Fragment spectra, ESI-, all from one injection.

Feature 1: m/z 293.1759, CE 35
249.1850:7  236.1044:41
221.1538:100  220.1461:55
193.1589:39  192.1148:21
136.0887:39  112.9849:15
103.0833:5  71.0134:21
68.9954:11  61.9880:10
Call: Composition C17H25O4-; not identified further. Likely class: Prenol lipids. RT = 390 s.
Annotated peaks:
249.1850 = C16H25O2- loss of CO2
236.1044 = C13H16O4-•
221.1538 = C14H21O2- loss of C3H4O2
220.1461 = C14H20O2-•
193.1589 = C13H21O- loss of C4H4O3
192.1148 = C12H16O2-•
136.0887 = C9H12O-•
71.0134 = C3H3O2-

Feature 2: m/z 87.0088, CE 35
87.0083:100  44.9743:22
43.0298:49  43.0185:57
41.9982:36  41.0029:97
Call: Composition C3H3O3-; not identified further. RT = 398 s.
Annotated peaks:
87.0083 = C3H3O3- (precursor)
43.0185 = C2H3O- loss of CO2
41.0029 = C2HO- loss of CH2O2

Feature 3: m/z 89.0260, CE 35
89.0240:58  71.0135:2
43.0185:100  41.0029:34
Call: Composition C3H5O3-; not identified further. RT = 384 s.
Annotated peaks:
89.0240 = C3H5O3- (precursor)
43.0185 = C2H3O- loss of CH2O2
41.0029 = C2HO- loss of CH4O2

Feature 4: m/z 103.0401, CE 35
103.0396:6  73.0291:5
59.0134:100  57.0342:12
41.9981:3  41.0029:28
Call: Composition C4H7O3-; not identified further. RT = 397 s.
Annotated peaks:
103.0396 = C4H7O3- (precursor)
73.0291 = C3H5O2- loss of CH2O
59.0134 = C2H3O2- loss of C2H4O
57.0342 = C3H5O- loss of CH2O2
41.0029 = C2HO- loss of C2H6O2

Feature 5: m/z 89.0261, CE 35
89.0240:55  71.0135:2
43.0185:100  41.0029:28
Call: Composition C3H5O3-; not identified further. RT = 394 s.
Annotated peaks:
89.0240 = C3H5O3- (precursor)
43.0185 = C2H3O- loss of CH2O2
41.0029 = C2HO- loss of CH4O2

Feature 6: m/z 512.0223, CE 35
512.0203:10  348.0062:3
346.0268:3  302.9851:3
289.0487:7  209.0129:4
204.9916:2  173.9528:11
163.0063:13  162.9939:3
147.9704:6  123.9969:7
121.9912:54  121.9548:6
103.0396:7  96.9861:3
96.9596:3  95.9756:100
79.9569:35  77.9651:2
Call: No confident match or formula. RT = 391 s

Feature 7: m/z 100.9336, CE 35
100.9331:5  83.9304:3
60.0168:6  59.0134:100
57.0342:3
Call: No confident match or formula. RT = 389 s

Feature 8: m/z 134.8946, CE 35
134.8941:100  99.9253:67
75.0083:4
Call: No annotation. RT = 391 s

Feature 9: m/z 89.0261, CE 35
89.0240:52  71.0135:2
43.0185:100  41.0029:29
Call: Composition C3H5O3-; not identified further. RT = 389 s.
Annotated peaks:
89.0240 = C3H5O3- (precursor)
43.0185 = C2H3O- loss of CH2O2
41.0029 = C2HO- loss of CH4O2

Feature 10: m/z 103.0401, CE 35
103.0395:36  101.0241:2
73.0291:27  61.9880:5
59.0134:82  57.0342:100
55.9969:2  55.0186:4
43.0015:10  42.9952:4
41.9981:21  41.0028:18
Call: Composition C4H7O3-; not identified further. RT = 392 s.
Annotated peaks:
103.0395 = C4H7O3- (precursor)
73.0291 = C3H5O2- loss of CH2O
59.0134 = C2H3O2- loss of C2H4O
57.0342 = C3H5O- loss of CH2O2
41.0028 = C2HO- loss of C2H6O2

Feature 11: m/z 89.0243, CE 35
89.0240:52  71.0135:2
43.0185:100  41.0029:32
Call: Composition C3H5O3-; not identified further. RT = 388 s.
Annotated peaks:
89.0240 = C3H5O3- (precursor)
43.0185 = C2H3O- loss of CH2O2
41.0029 = C2HO- loss of CH4O2

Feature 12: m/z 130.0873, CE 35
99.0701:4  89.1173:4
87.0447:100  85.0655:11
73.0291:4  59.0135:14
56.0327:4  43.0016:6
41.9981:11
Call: Composition C6H12NO2-; not identified further. RT = 397 s.
Annotated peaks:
87.0447 = C4H7O2- loss of C2H5N
85.0655 = C5H9O- loss of CH3NO
73.0291 = C3H5O2- loss of C3H7N
59.0135 = C2H3O2- loss of C4H9N
41.9981 = CNO- loss of C5H12O

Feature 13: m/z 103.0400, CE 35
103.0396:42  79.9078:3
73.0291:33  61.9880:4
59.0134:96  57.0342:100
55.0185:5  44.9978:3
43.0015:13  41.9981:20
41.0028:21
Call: Composition C4H7O3-; not identified further. RT = 387 s.
Annotated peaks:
103.0396 = C4H7O3- (precursor)
73.0291 = C3H5O2- loss of CH2O
59.0134 = C2H3O2- loss of C2H4O
57.0342 = C3H5O- loss of CH2O2
55.0185 = C3H3O- loss of CH4O2
41.0028 = C2HO- loss of C2H6O2

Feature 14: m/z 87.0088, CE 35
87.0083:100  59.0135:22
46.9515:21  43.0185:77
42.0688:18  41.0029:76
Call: Composition C3H3O3-; not identified further. RT = 388 s.
Annotated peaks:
87.0083 = C3H3O3- (precursor)
59.0135 = C2H3O2- loss of CO
43.0185 = C2H3O- loss of CO2
41.0029 = C2HO- loss of CH2O2

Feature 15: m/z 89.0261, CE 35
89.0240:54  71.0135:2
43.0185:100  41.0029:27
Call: Composition C3H5O3-; not identified further. RT = 399 s.
Annotated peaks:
89.0240 = C3H5O3- (precursor)
43.0185 = C2H3O- loss of CH2O2
41.0029 = C2HO- loss of CH4O2

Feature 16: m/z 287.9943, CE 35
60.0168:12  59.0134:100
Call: Not annotated. RT = 389 s

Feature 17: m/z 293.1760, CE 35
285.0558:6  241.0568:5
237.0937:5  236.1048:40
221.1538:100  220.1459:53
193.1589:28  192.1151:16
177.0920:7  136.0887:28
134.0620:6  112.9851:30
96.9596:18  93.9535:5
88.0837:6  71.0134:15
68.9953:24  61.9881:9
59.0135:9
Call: Ion C17H25O4-, likely [M-H]- of C17H26O4; structure open. RT = 397 s.
Structure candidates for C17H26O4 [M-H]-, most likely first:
CC(C)(C)C1=CC(O)(CCC(=O)O)C=C(C(C)(C)C)C1=O 0.15
2-(3,5-ditert-butyl-4-hydroxyphenoxy)propanoic acid, CC(Oc1cc(C(C)(C)C)c(O)c(C(C)(C)C)c1)C(=O)O 0.11
something else 0.74
Annotated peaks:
236.1048 = C13H16O4-•
221.1538 = C14H21O2- loss of C3H4O2
220.1459 = C14H20O2-•
193.1589 = C13H21O- loss of C4H4O3
192.1151 = C12H16O2-•
177.0920 = C11H13O2- loss of C6H12O2
136.0887 = C9H12O-•
71.0134 = C3H3O2-
59.0135 = C2H3O2-

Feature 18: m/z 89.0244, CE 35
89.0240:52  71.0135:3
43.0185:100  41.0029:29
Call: Composition C3H5O3-; not identified further. RT = 398 s.
Annotated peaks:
89.0240 = C3H5O3- (precursor)
43.0185 = C2H3O- loss of CH2O2
41.0029 = C2HO- loss of CH4O2

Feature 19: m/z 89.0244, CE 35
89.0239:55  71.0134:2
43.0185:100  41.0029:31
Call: Composition C3H5O3-; not identified further. RT = 393 s.
Annotated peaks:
89.0239 = C3H5O3- (precursor)
43.0185 = C2H3O- loss of CH2O2
41.0029 = C2HO- loss of CH4O2

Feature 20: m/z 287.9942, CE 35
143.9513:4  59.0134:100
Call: Unknown. RT = 386 s

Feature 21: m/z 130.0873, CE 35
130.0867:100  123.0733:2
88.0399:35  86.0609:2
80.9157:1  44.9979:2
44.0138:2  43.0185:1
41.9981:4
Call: Composition C6H12NO2-; not identified further. Likely class: Carboxylic acids and derivatives. RT = 391 s.
Annotated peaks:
130.0867 = C6H12NO2- (precursor)
88.0399 = C3H6NO2- loss of C3H6
86.0609 = C4H8NO- loss of C2H4O
44.9979 = CHO2- loss of C5H11N
44.0138 = CH2NO- loss of C5H10O
41.9981 = CNO- loss of C5H12O

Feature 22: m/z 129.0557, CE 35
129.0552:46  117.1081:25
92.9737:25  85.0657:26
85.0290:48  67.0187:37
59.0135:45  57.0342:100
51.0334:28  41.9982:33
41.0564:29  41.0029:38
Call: Composition C6H9O3-; not identified further. RT = 385 s.
Annotated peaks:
129.0552 = C6H9O3- (precursor)
85.0657 = C5H9O- loss of CO2
85.0290 = C4H5O2- loss of C2H4O
67.0187 = C4H3O- loss of C2H6O2
59.0135 = C2H3O2- loss of C4H6O
57.0342 = C3H5O- loss of C3H4O2
41.0029 = C2HO- loss of C4H8O2

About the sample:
Organism or sample type: Homo sapiens
Acquired on: Thermo Orbitrap Fusion Lumos Tribrid
Time: day 28 after CAR T infusion
Treatment: CD19 CAR T cell therapy
Material: bone marrow serum
Clinical group: leukemia, long-term responder to CD19 CAR T therapy
Method: HILIC negative
Run details: outcome: Long-term responders
Dataset: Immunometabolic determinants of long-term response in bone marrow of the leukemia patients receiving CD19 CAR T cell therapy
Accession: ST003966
